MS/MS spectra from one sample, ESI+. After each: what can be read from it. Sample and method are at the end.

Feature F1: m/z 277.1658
147.0443:100[C9H7O2+ coumaroyl acylium] 277.1660:49[C14H21N4O2+ precursor] 114.1028:25[C5H12N3+ (*CCCCN=C(N)N)] 260.1395:10[C14H18N3O2+ (loss of NH3)] 119.0494:10[C8H7O+ (*C=Cc1ccc(O)cc1)] 72.0812:7[C4H10N+] 217.1341:6[C13H17N2O+ (loss of CH4N2O)] 218.1181:5[C13H16NO2+ (*CCCCNC(=O)C=Cc1ccc(O)cc1)] 131.1294:4[C5H15N4+ (*NCCCCN=C(N)N)] 115.0868:4[C5H11N2O+ (loss of C9H10N2O)]
Assignment: C14H20N4O2, seen as [M+H]+. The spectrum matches Coumaroyl agmatine, NC(N)=NCCCCNC(=O)C=Cc1ccc(O)cc1 (MSI level 2). It comes off at 454 s.

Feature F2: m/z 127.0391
127.0392:100[C6H7O3+ precursor] 109.0286:29[C6H5O2+ (loss of H2O)] 99.0442:25[C5H7O2+ (loss of CO)] 81.0338:24[C5H5O+ (loss of CH2O2)] 71.0495:16[C4H7O+ (loss of C2O2)] 85.0286:4[C4H5O2+ (loss of C2H2O)] 81.0701:3 110.0239:1 83.0494:1[C5H7O+ (loss of CO2)] 97.0285:1[C5H5O2+ (loss of CH2O)] 84.9923:1[C3HO3+ (loss of C3H6)] 83.0129:1 85.0650:1 109.0651:1
Assignment: Ion formula C6H7O3+; adduct and structure open. Possibly formed in the source. Estimated probability 1.00. It comes off at 453 s.

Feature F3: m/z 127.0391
127.0392:100[C6H7O3+ precursor] 109.0286:30[C6H5O2+ (loss of H2O)] 99.0442:22[C5H7O2+ (loss of CO)] 81.0337:20[C5H5O+ (loss of CH2O2)] 71.0495:12[C4H7O+ (loss of C2O2)] 85.0285:3[C4H5O2+ (loss of C2H2O)] 97.0286:1[C5H5O2+ (loss of CH2O)] 81.0700:1 84.9923:1 83.0129:1
Assignment: Ion formula C6H7O3+; adduct and structure open. Possibly formed in the source. Estimated probability 1.00. It comes off at 443 s.

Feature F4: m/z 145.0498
99.0442:100[C5H7O2+ (loss of CH2O2)] 71.0495:28[C4H7O+ (loss of C2H2O3)] 127.0391:23[C6H7O3+ (loss of H2O)] 145.0499:16[C6H9O4+ precursor] 85.0286:11[C4H5O2+ (loss of C2H4O2)] 81.0337:9[C5H5O+ (loss of CH2O2 + H2O)] 122.0193:5 121.9664:4
Assignment: Ion formula C6H9O4+; adduct and structure open. Possibly formed in the source. Estimated probability 1.00. It comes off at 443 s.

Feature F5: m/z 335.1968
177.0548:100[C10H9O3+ (loss of C8H18N2O)] 145.0286:61[C9H5O2+ (loss of C9H22N2O2)] 335.1966:32[C18H27N2O4+ precursor] 159.1494:23[C8H19N2O+ (loss of C10H8O3)] 72.0811:21[C4H10N+] 142.1228:15[C8H16NO+ (loss of C10H11NO3)] 117.0336:11[C8H5O+] 248.1283:6[C14H18NO3+ (loss of C4H9NO)] 149.0599:4[C9H9O2+ (loss of C9H18N2O2)]
Assignment: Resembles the [M+H]+ spectrum of Feruloylputrescine (COc1cc(C=CC(=O)NCCCCN)ccc1O, m/z 265.1547); the precursor differs by +C4H6O. Likely C18H26N2O4, observed as [M+H]+. The formula is firmer than the structure. It comes off at 459 s.

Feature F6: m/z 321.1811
163.0392:100[C9H7O3+ (loss of C8H18N2O)] 321.1810:36[C17H25N2O4+ precursor] 72.0811:23[C4H10N+] 159.1495:20[C8H19N2O+ (loss of C9H6O3)] 142.1229:19[C8H16NO+ (loss of C9H9NO3)] 234.1128:14[C13H16NO3+ (loss of C4H9NO)] 145.0286:12[C9H5O2+ (loss of C8H20N2O2)] 135.0442:10[C8H7O2+ (loss of C9H18N2O2)] 117.0336:3
Assignment: Ion C17H25N2O4+, likely [M+H]+ of C17H24N2O4; structure open. Likely class: Cinnamic acids and derivatives. Estimated probability 1.00. It comes off at 453 s.
Ranked candidates for C17H24N2O4 [M+H]+: CC(C)C(=O)NCCCCNC(=O)C=Cc1ccc(O)c(O)c1 (in silico), p=0.12 | CCCC(=O)NCCCCNC(=O)C=Cc1ccc(O)c(O)c1 (in silico), p=0.04 | O=C(C=Cc1ccc(O)c(O)c1)NCCCCN1CCOCC1 (in silico), p=0.03 | none of these, p=0.81

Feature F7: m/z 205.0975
146.0603:100[C9H8NO+ (loss of C2H5NO)] 188.0709:85[C11H10NO2+ (loss of NH3)] 118.0653:28[C8H8N+ (loss of C3H5NO2)] 144.0810:19[C10H10N+ (loss of CH3NO2)] 159.0920:9[C10H11N2+ (loss of CH2O2)] 132.0810:8[C9H10N+ (loss of C2H3NO2)] 170.0603:7[C11H8NO+ (loss of H2O + NH3)] 143.0732:3
Assignment: Level 2: Tryptophan | C11H12N2O2 | [M+H]+ | NC(Cc1c[nH]c2ccccc12)C(=O)O The isomer O=C(O)CNCc1c[nH]c2ccccc12 fits about as well. It comes off at 448 s.

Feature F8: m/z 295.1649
207.0656:100[C11H11O4+ (loss of C4H12N2)] 175.0393:58 86.0966:48[C5H12N+] 147.0443:26[C9H7O2+ (loss of C6H16N2O2)] 119.0493:23[C8H7O+ (loss of C7H16N2O3)] 295.1653:20[C15H23N2O4+ precursor] 72.0811:10[C4H10N+] 91.0544:9[C7H7+] 136.0759:9[C8H10NO+ (loss of C7H13NO3)] 89.1075:8[C4H13N2+] 182.0816:6[C9H12NO3+ (loss of C6H11NO)] 278.1391:4
Assignment: Ion formula C15H23N2O4+; adduct and structure open. Estimated probability 0.98. It comes off at 452 s.

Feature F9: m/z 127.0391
127.0392:100[C6H7O3+ precursor] 109.0286:27[C6H5O2+ (loss of H2O)] 99.0442:24[C5H7O2+ (loss of CO)] 81.0338:21[C5H5O+ (loss of CH2O2)] 71.0495:14[C4H7O+ (loss of C2O2)] 85.0287:3[C4H5O2+ (loss of C2H2O)] 81.0701:2 97.0286:2[C5H5O2+ (loss of CH2O)] 84.9922:1[C3HO3+ (loss of C3H6)] 83.0492:1[C5H7O+ (loss of CO2)] 110.0239:1 83.0130:1 84.0810:1
Assignment: Ion formula C6H7O3+; adduct and structure open. Estimated probability 1.00. It comes off at 462 s.

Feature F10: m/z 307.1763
177.0548:100[C10H9O3+ feruloyl acylium] 307.1761:57[C15H23N4O3+ precursor] 145.0286:42[C9H5O2+ (loss of C6H18N4O)] 114.1027:18[C5H12N3+ (*CCCCN=C(N)N)] 290.1497:8 131.1293:6[C5H15N4+ (*NCCCCN=C(N)N)] 117.0336:6 72.0811:5[C4H10N+] 247.1443:3
Assignment: Feruloyl agmatine, C15H22N4O3, [M+H]+, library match (level 2). SMILES COc1cc(C=CC(=O)NCCCCN=C(N)N)ccc1O Isomers are not excluded. It comes off at 459 s.

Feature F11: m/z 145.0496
99.0442:100[C5H7O2+ (loss of CH2O2)] 71.0495:25[C4H7O+ (loss of C2H2O3)] 127.0391:22[C6H7O3+ (loss of H2O)] 145.0497:17[C6H9O4+ precursor] 85.0286:14[C4H5O2+ (loss of C2H4O2)] 89.0387:13 117.0336:12 81.0337:10[C5H5O+ (loss of CH2O2 + H2O)] 122.0193:9 121.9663:8
Assignment: Ion formula C6H9O4+; adduct and structure open. Estimated probability 1.00. It comes off at 460 s.

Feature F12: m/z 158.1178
98.0966:100[C6H12N+ (loss of C2H4O2)] 158.1179:56[C8H16NO2+ precursor] 87.0681:55 86.0603:46[C4H8NO+ (loss of C4H8O)] 140.1072:31[C8H14NO+ (loss of H2O)] 70.0655:23[C4H8N+ (loss of C4H8O2)] 71.0495:13[C4H7O+ (loss of C4H9NO)] 88.0759:12[C4H10NO+ (loss of C4H6O)] 84.0446:9[C4H6NO+ (loss of C4H10O)] 72.0812:8[C4H10N+ (loss of C4H6O2)] 122.0966:8[C8H12N+ (loss of 2 H2O)] 112.0759:7[C6H10NO+ (loss of C2H6O)] 96.0809:7[C6H10N+ (loss of C2H6O2)] 84.0811:4[C5H10N+ (loss of C3H6O2)] 81.0702:4[C6H9+ (loss of C2H7NO2)] 98.0603:3 112.1121:3
Assignment: Ion C8H16NO2+, likely [M+H]+ of C8H15NO2; structure open. Estimated probability 0.76. It comes off at 448 s.

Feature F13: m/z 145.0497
99.0442:100[C5H7O2+ (loss of CH2O2)] 71.0496:27[C4H7O+ (loss of C2H2O3)] 127.0392:23[C6H7O3+ (loss of H2O)] 118.0654:21 145.0498:16[C6H9O4+ precursor] 85.0287:13[C4H5O2+ (loss of C2H4O2)] 81.0338:10[C5H5O+ (loss of CH2O2 + H2O)] 122.0194:6 121.9663:6
Assignment: Ion formula C6H9O4+; adduct and structure open. Estimated probability 1.00. It comes off at 451 s.

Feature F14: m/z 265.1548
177.0549:100[C10H9O3+ feruloyl acylium] 145.0286:49[C9H5O2+ (loss of C5H16N2O)] 72.0811:12[C4H10N+ (*CCCCN)] 265.1548:12[C14H21N2O3+ precursor] 89.1075:10[C4H13N2+ (*NCCCCN)] 117.0336:9[C8H5O+ (loss of C6H16N2O2)] 248.1283:5[C14H18NO3+ (loss of NH3)] 149.0600:4[C9H9O2+ (*C=Cc1ccc(O)c(OC)c1)]
Assignment: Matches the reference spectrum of Feruloylputrescine. Formula C14H20N2O3, ion [M+H]+, structure COc1cc(C=CC(=O)NCCCCN)ccc1O. Class: Cinnamic acids and derivatives. It comes off at 447 s.

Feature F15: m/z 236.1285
190.1229:100[C12H16NO+ (loss of CH2O2)] 119.0732:39[C8H9N+•] 236.1284:19[C13H18NO3+ precursor] 172.1123:14[C12H14N+ (loss of CH2O2 + H2O)] 91.0543:7[C7H7+ (loss of C6H11NO3)] 120.0810:6[C8H10N+ (loss of C5H8O3)] 70.0655:5[C4H8N+ (loss of C9H10O3)] 103.0543:4[C8H7+ (loss of C5H11NO3)] 87.0680:4
Assignment: Ion C13H18NO3+, likely [M+H]+ of C13H17NO3; structure open. Estimated probability 1.00. It comes off at 466 s.
Ranked candidates for C13H17NO3 [M+H]+: CC(=O)C(C)NC(Cc1ccccc1)C(=O)O (in silico), p=0.19 | none of these, p=0.81

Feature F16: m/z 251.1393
163.0392:100[C9H7O3+ caffeoyl acylium] 72.0811:22[C4H10N+ (*CCCCN)] 251.1391:19[C13H19N2O3+ precursor] 89.1075:17[C4H13N2+ (*NCCCCN)] 234.1128:14[C13H16NO3+ (loss of NH3)] 145.0286:10 135.0442:8[C8H7O2+ (*C=Cc1ccc(O)c(O)c1)]
Assignment: [M+H]+ of Caffeoyl putrescin (C13H18N2O3); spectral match. c1c(C=CC(=O)NCCCCN)ccc(O)c1O. Compound class: Phenylpropanoids and polyketides / Cinnamic acids and derivatives. It comes off at 443 s.

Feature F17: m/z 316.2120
102.0915:100[C5H12NO+] 316.2120:42[C16H30NO5+ precursor] 123.1169:21[C9H15+ (loss of C7H15NO5)] 81.0701:10[C6H9+] 84.0810:7[C5H10N+] 115.0391:5[C5H7O3+] 86.0966:4 128.1069:4
Assignment: Ion C16H30NO5+, likely [M+H]+ of C16H29NO5; structure open. Likely class: Fatty Acyls. Estimated probability 0.91. It comes off at 463 s.
Ranked candidates for C16H29NO5 [M+H]+: COC(=O)CCC(=O)OCCN1C(C)(C)CC(O)CC1(C)C, p=0.11 | CC1(C)CC(OC(=O)CCCC(=O)O)CC(C)(C)N1CCO (in silico), p=0.03 | COC(=O)CCC(=O)OC1CC(C)(C)N(CCO)C(C)(C)C1 (in silico), p=0.03 | none of these, p=0.83

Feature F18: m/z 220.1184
90.0551:100[C3H8NO2+ (loss of C6H10O3)] 202.1076:33[C9H16NO4+ (loss of H2O)] 220.1180:30[C9H18NO5+ precursor] 184.0971:24[C9H14NO3+ (loss of 2 H2O)] 124.0759:19[C7H10NO+ (loss of C2H8O4)] 116.0344:17[C4H6NO3+ (*C(=O)NCCC(=O)O)] 85.0650:10[C5H9O+ (loss of C4H9NO4)] 98.0238:9[C4H4NO2+ (loss of C5H14O3)] 142.0865:9[C7H12NO2+ (loss of C2H6O3)] 103.0755:8[C5H11O2+ (*C(O)C(C)(C)CO)] 72.0448:6[C3H6NO+ (loss of C6H12O4)] 95.0493:6[C6H7O+ (loss of C3H11NO4)] 86.0966:5[C5H12N+ (loss of C4H6O5)] 70.0291:3[C3H4NO+ (loss of C6H14O4)] 166.0864:3[C9H12NO2+ (loss of 3 H2O)] 174.1127:3[C8H16NO3+ (loss of CH2O2)]
Assignment: Neutral formula C9H17NO5 ([M+H]+); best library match pantothenic acid, SMILES CC(C)(CO)C(O)C(=O)NCCC(=O)O. Compound class: Organooxygen compounds. It comes off at 449 s.

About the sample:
Organism or sample type: Solanum lycopersicum
Mass spectrometer: Q Exactive
This injection: extract: methanol-water (1:1); material: Core; method: Scherzo column, positive ESI, Q Exactive
Project: Tomato Endophyte Positive Mode
